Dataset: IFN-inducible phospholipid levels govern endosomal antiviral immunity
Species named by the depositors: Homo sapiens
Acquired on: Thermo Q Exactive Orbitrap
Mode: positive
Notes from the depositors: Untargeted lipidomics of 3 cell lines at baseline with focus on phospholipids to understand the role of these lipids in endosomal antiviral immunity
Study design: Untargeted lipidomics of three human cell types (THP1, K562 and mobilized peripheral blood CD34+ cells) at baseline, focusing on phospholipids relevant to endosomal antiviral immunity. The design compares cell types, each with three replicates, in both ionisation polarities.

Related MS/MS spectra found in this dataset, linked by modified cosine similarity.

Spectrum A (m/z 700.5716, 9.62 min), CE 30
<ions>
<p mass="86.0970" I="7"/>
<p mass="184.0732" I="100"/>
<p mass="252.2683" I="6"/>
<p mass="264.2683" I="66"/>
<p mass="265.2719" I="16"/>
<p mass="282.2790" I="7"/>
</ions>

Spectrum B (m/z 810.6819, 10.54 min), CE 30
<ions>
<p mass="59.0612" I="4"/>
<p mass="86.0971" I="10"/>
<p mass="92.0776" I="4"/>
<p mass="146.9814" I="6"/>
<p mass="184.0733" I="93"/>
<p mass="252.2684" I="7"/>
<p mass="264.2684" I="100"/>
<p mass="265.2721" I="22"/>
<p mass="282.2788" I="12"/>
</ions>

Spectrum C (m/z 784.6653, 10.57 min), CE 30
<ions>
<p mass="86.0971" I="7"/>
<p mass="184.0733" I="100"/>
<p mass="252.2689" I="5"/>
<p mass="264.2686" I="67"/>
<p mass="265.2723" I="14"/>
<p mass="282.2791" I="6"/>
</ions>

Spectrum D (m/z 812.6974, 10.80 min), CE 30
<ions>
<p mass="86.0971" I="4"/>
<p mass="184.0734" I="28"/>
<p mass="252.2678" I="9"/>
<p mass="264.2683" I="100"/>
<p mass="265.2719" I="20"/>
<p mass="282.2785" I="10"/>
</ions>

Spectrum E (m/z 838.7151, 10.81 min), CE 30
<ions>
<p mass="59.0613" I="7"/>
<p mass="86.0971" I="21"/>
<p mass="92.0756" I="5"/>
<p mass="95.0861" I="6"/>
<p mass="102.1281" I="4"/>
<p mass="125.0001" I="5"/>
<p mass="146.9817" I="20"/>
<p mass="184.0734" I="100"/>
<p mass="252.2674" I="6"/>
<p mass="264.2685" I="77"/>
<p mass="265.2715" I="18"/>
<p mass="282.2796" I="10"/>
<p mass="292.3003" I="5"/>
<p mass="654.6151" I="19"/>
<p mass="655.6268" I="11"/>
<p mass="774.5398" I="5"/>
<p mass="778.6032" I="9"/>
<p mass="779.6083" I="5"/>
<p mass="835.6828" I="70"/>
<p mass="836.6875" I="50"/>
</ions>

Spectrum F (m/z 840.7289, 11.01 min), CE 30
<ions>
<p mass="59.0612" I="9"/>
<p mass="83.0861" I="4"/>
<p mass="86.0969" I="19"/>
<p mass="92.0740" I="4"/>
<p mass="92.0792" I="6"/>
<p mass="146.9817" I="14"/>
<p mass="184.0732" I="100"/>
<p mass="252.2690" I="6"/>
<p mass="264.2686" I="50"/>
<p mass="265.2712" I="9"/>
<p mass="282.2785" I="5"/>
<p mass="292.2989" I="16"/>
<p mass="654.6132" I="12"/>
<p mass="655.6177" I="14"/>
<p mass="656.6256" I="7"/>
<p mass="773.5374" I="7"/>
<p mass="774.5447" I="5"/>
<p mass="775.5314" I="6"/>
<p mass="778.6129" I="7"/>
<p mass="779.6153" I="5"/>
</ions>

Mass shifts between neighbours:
C to B: +26.0166, +C2H2
A to C: +84.0937, +C6H12
C to F: +56.0636, +C4H8
B to E: +28.0332, +C2H4
A to D: +112.1258, +C8H16

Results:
C: hexosylceramide; HexCer 18:1;O2/22:0; C46H89NO8; [M+H]+.
B: [M+H]+ of HexCer 18:1;O2/24:1, C48H91NO8 (rule-based lipid annotation).
A: Lipid: HexCer 18:1;O2/16:0 (C40H77NO8, [M+H]+).
F: hexosylceramide; HexCer 18:1;O2/26:0; C50H97NO8; [M+H]+.
E: hexosylceramide; HexCer 18:1;O2/26:1; C50H95NO8; [M+H]+. Double-bond positions are not determined.
D: Fragments are those of a hexosylceramide. Mass fits HexCer 18:1;O2/24:0, C48H93NO8, as [M+H]+.
